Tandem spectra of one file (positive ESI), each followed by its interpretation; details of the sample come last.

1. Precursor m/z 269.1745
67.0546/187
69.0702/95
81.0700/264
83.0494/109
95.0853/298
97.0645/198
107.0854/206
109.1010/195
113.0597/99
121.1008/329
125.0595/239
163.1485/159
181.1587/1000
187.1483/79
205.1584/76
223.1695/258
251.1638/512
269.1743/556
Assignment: Ion formula C15H25O4+; adduct and structure open. (p = 1.00). tR 269 s.
Assigned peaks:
  67.0546: C5H7+
  69.0702: C5H9+
  81.0700: C6H9+
  83.0494: C5H7O+
  95.0853: C7H11+
  97.0645: C6H9O+
  107.0854: C8H11+
  109.1010: C8H13+
  113.0597: C6H9O2+
  121.1008: C9H13+
  125.0595: C7H9O2+
  163.1485: C12H19+
  181.1587: C12H21O+
  187.1483: C14H19+
  205.1584: C14H21O+
  223.1695: C14H23O2+
  251.1638: C15H23O3+
  269.1743: precursor

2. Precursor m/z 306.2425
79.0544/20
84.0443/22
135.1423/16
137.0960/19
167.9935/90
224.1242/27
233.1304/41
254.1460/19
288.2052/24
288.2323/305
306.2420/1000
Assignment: Ion formula C19H32NO2+; adduct and structure open. (p = 0.97). tR 270 s.
Assigned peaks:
  79.0544: C6H7+
  84.0443: C4H6NO+
  137.0960: C9H13O+
  288.2323: C19H30NO+
  306.2420: precursor

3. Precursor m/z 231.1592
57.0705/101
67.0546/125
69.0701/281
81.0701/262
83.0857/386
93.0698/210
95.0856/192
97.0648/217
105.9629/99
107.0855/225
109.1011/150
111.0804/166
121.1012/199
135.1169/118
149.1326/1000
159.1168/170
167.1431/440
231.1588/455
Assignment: C12H23O4+; most likely C12H22O4 as [M+H]+. No structure assigned. (p = 0.97). tR 272 s.
Assigned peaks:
  57.0705: C4H9+
  67.0546: C5H7+
  69.0701: C5H9+
  81.0701: C6H9+
  83.0857: C6H11+
  93.0698: C7H9+
  95.0856: C7H11+
  97.0648: C6H9O+
  107.0855: C8H11+
  109.1011: C8H13+
  111.0804: C7H11O+
  121.1012: C9H13+
  135.1169: C10H15+
  149.1326: C11H17+
  159.1168: C12H15+
  167.1431: C11H19O+
  231.1588: precursor
Candidates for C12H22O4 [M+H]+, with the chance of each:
  Dodecanedioic acid, O=C(O)CCCCCCCCCCC(=O)O (39%)
  none of these (61%)

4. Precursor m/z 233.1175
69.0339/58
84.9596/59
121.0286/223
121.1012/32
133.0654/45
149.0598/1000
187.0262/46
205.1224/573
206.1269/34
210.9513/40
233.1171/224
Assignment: Ion formula C14H17O3+; adduct and structure open. (p = 1.00). tR 275 s.
Assigned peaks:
  69.0339: C4H5O+
  121.0286: C7H5O2+
  133.0654: C9H9O+
  149.0598: C9H9O2+
  205.1224: C13H17O2+
  233.1171: precursor

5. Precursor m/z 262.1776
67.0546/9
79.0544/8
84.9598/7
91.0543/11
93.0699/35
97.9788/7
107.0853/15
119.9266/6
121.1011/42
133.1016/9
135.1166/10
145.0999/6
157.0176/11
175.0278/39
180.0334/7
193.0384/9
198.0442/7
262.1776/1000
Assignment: Ion formula C14H25NNaO2+; adduct and structure open. This ion alone may not settle the call. (p = 0.97). tR 290 s.
Assigned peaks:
  67.0546: C5H7+
  79.0544: C6H7+
  91.0543: C7H7+
  93.0699: C7H9+
  107.0853: C8H11+
  121.1011: C9H13+
  133.1016: C10H13+
  135.1166: C10H15+
  262.1776: precursor

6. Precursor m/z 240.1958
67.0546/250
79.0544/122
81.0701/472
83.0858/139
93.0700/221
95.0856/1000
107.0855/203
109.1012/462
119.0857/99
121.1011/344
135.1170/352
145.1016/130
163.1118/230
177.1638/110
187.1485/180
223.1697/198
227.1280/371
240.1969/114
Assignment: Ion formula C14H26NO2+; adduct and structure open. (p = 0.99). tR 291 s.
Assigned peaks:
  67.0546: C5H7+
  79.0544: C6H7+
  81.0701: C6H9+
  83.0858: C6H11+
  93.0700: C7H9+
  95.0856: C7H11+
  107.0855: C8H11+
  109.1012: C8H13+
  119.0857: C9H11+
  121.1011: C9H13+
  135.1170: C10H15+
  145.1016: C11H13+
  163.1118: C11H15O+
  177.1638: C13H21+
  187.1485: C14H19+
  223.1697: C14H23O2+
  240.1969: precursor

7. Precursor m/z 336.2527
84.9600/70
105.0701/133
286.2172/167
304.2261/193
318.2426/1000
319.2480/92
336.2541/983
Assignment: C20H34NO3+; most likely C20H33NO3 as [M+H]+. No structure assigned. (p = 0.91). tR 294 s.
Assigned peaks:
  105.0701: C8H9+
  286.2172: C19H28NO+
  304.2261: C19H30NO2+
  318.2426: C20H32NO2+
  336.2541: precursor

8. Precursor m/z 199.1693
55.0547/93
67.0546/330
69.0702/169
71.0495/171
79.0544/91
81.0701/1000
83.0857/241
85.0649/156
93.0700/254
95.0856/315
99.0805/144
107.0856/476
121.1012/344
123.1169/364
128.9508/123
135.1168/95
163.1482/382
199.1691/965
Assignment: Ion formula C12H23O2+; adduct and structure open. (p = 1.00). tR 295 s.
Assigned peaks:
  55.0547: C4H7+
  67.0546: C5H7+
  69.0702: C5H9+
  71.0495: C4H7O+
  79.0544: C6H7+
  81.0701: C6H9+
  83.0857: C6H11+
  85.0649: C5H9O+
  93.0700: C7H9+
  95.0856: C7H11+
  99.0805: C6H11O+
  107.0856: C8H11+
  121.1012: C9H13+
  123.1169: C9H15+
  135.1168: C10H15+
  163.1482: C12H19+
  199.1691: precursor

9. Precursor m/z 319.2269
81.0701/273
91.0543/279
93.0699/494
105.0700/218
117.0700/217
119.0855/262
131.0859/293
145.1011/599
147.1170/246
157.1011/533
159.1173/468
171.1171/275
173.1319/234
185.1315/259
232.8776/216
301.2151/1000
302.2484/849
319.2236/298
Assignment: Ion formula C20H31O3+; adduct and structure open. (p = 1.00). tR 298 s.
Assigned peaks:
  81.0701: C6H9+
  91.0543: C7H7+
  93.0699: C7H9+
  105.0700: C8H9+
  117.0700: C9H9+
  119.0855: C9H11+
  131.0859: C10H11+
  145.1011: C11H13+
  147.1170: C11H15+
  157.1011: C12H13+
  159.1173: C12H15+
  171.1171: C13H15+
  173.1319: C13H17+
  301.2151: C20H29O2+
  319.2236: precursor
Candidates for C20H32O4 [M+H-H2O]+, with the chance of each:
  PGB1, CCCCCC(O)C=CC1=C(CCCCCCC(=O)O)C(=O)CC1 (45%)
  none of these (55%)

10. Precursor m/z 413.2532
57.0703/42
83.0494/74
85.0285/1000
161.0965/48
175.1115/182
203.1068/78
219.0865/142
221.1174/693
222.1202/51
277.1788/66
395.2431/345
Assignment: Ion formula probably C22H37O7+. (p = 0.80). tR 300 s.
Assigned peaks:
  57.0703: C4H9+
  83.0494: C5H7O+
  85.0285: C4H5O2+
  161.0965: C11H13O+
  175.1115: C12H15O+
  203.1068: C13H15O2+
  219.0865: C9H15O6+
  221.1174: C13H17O3+
  277.1788: C17H25O3+
  395.2431: C22H35O6+

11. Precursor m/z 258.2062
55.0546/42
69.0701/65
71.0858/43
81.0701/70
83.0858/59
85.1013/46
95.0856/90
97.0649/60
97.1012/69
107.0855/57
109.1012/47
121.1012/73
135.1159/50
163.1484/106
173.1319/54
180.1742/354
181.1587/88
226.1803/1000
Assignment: C14H28NO3+; most likely C14H27NO3 as [M+H]+. No structure assigned. Class: Fatty Acyls. (p = 0.96). tR 308 s.
Assigned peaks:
  55.0546: C4H7+
  69.0701: C5H9+
  71.0858: C5H11+
  81.0701: C6H9+
  83.0858: C6H11+
  85.1013: C6H13+
  95.0856: C7H11+
  97.0649: C6H9O+
  97.1012: C7H13+
  107.0855: C8H11+
  109.1012: C8H13+
  121.1012: C9H13+
  163.1484: C12H19+
  173.1319: C13H17+
  180.1742: C12H22N+
  181.1587: C12H21O+
  226.1803: C13H24NO2+
Candidates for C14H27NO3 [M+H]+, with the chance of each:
  COC(=O)CCCCCCCCCCCC(N)=O (in silico) (9%)
  14-amino-14-oxotetradecanoic acid, NC(=O)CCCCCCCCCCCCC(=O)O (in silico) (3%)
  none of these (88%)

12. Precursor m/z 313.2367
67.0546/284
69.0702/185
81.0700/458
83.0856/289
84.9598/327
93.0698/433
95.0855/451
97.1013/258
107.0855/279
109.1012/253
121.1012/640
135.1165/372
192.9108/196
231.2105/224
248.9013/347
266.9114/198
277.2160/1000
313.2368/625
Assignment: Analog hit: FA 18:2;O3 | [M+H-H2O]+ | delta +2.0157 | +H2. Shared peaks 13, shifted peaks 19. That gives C18H33O4+. The link is tentative. tR 325 s.
Assigned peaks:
  67.0546: C5H7+
  69.0702: C5H9+
  81.0700: C6H9+
  83.0856: C6H11+
  93.0698: C7H9+
  95.0855: C7H11+
  97.1013: C7H13+
  107.0855: C8H11+
  109.1012: C8H13+
  121.1012: C9H13+
  135.1165: C10H15+
  231.2105: C17H27+
  277.2160: C18H29O2+
  313.2368: precursor

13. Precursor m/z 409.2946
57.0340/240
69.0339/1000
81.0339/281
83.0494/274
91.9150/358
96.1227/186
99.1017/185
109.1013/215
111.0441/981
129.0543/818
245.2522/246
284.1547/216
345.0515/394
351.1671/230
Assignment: Ion formula C24H41O5+; adduct and structure open. (p = 0.91). tR 326 s.
Assigned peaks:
  57.0340: C3H5O+
  69.0339: C4H5O+
  81.0339: C5H5O+
  83.0494: C5H7O+
  109.1013: C8H13+
  111.0441: C6H7O2+
  129.0543: C6H9O3+

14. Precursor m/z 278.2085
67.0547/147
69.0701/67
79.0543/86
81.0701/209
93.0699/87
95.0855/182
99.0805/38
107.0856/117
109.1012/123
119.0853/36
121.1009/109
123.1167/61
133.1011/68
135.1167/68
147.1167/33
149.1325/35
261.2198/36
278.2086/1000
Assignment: Ion formula C15H29NNaO2+; adduct and structure open. This ion alone may not settle the call. (p = 0.91). tR 331 s.
Assigned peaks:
  67.0547: C5H7+
  69.0701: C5H9+
  79.0543: C6H7+
  81.0701: C6H9+
  93.0699: C7H9+
  95.0855: C7H11+
  99.0805: C6H11O+
  107.0856: C8H11+
  109.1012: C8H13+
  119.0853: C9H11+
  121.1009: C9H13+
  123.1167: C9H15+
  133.1011: C10H13+
  135.1167: C10H15+
  147.1167: C11H15+
  149.1325: C11H17+
  278.2086: precursor

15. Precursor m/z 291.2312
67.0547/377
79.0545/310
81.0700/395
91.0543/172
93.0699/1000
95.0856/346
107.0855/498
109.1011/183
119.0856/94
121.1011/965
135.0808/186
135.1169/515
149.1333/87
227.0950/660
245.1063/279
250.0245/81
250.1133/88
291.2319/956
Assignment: Ion formula C19H31O2+; adduct and structure open. Class: Fatty Acyls. (p = 1.00). tR 335 s.
Assigned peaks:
  67.0547: C5H7+
  79.0545: C6H7+
  81.0700: C6H9+
  91.0543: C7H7+
  93.0699: C7H9+
  95.0856: C7H11+
  107.0855: C8H11+
  109.1011: C8H13+
  119.0856: C9H11+
  121.1011: C9H13+
  135.0808: C9H11O+
  135.1169: C10H15+
  149.1333: C11H17+
  291.2319: precursor

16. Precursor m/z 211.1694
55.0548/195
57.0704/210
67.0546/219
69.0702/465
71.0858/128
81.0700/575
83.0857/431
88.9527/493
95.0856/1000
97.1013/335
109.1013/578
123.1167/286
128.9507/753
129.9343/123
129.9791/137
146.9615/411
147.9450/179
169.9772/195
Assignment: Ion formula C13H23O2+; adduct and structure open. (p = 0.99). tR 354 s.
Assigned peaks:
  55.0548: C4H7+
  57.0704: C4H9+
  67.0546: C5H7+
  69.0702: C5H9+
  71.0858: C5H11+
  81.0700: C6H9+
  83.0857: C6H11+
  95.0856: C7H11+
  97.1013: C7H13+
  109.1013: C8H13+
  123.1167: C9H15+

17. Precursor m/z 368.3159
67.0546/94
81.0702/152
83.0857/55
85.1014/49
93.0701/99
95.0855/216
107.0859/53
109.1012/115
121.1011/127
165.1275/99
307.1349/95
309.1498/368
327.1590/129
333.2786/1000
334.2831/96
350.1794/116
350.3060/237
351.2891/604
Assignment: Ion formula C22H42NO3+; adduct and structure open. (p = 1.00). tR 372 s.
Assigned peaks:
  67.0546: C5H7+
  81.0702: C6H9+
  83.0857: C6H11+
  85.1014: C6H13+
  93.0701: C7H9+
  95.0855: C7H11+
  107.0859: C8H11+
  109.1012: C8H13+
  121.1011: C9H13+
  165.1275: C11H17O+
  333.2786: C22H37O2+
  350.3060: C22H40NO2+
  351.2891: C22H39O3+

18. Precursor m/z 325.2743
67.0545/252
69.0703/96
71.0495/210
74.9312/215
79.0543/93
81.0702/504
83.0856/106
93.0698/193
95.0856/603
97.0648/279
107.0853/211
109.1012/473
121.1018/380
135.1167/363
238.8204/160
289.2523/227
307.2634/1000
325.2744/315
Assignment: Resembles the [M+H-H2O]+ spectrum of FA 16:1 (m/z 237.2213); the precursor differs by +C4H8O2. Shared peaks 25, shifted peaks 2. That gives C20H37O3+. The scaffold is a hypothesis. tR 380 s.
Assigned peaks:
  67.0545: C5H7+
  69.0703: C5H9+
  71.0495: C4H7O+
  79.0543: C6H7+
  81.0702: C6H9+
  83.0856: C6H11+
  93.0698: C7H9+
  95.0856: C7H11+
  97.0648: C6H9O+
  107.0853: C8H11+
  109.1012: C8H13+
  121.1018: C9H13+
  135.1167: C10H15+
  307.2634: C20H35O2+
  325.2744: precursor

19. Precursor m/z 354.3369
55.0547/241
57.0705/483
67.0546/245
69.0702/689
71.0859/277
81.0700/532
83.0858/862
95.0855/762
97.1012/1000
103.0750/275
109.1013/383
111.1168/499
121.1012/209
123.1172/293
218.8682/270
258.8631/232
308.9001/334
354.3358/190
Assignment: Ion formula C22H44NO2+; adduct and structure open. (p = 1.00). tR 388 s.
Assigned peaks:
  55.0547: C4H7+
  57.0705: C4H9+
  67.0546: C5H7+
  69.0702: C5H9+
  71.0859: C5H11+
  81.0700: C6H9+
  83.0858: C6H11+
  95.0855: C7H11+
  97.1012: C7H13+
  103.0750: C5H11O2+
  109.1013: C8H13+
  111.1168: C8H15+
  121.1012: C9H13+
  123.1172: C9H15+
  354.3358: precursor

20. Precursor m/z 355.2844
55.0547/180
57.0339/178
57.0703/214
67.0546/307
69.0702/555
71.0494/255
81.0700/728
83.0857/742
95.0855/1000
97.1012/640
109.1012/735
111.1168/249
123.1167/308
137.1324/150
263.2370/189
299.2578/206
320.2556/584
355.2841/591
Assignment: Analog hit: MG 18:1 | [M+H-H2O]+ | delta +15.9949 | +O. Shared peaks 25, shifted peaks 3. That gives C21H39O4+. Probably an extra oxygen (hydroxylated or oxidized form); the site is not known. The formula is firmer than the structure. tR 390 s.
Assigned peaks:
  55.0547: C4H7+
  57.0339: C3H5O+
  57.0703: C4H9+
  67.0546: C5H7+
  69.0702: C5H9+
  71.0494: C4H7O+
  81.0700: C6H9+
  83.0857: C6H11+
  95.0855: C7H11+
  97.1012: C7H13+
  109.1012: C8H13+
  111.1168: C8H15+
  123.1167: C9H15+
  137.1324: C10H17+
  263.2370: C18H31O+
  355.2841: precursor

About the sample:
Source: Mus musculus
Instrument: Q Exactive
Strain: C57BL/6N
Method: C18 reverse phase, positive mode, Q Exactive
Treatment: sleep deprivation
Extract: methanol-water (4:1)
Material: serum
Project: ONR Primary - plasma
Tags: sleep, GNPS, plasma, metabolomics
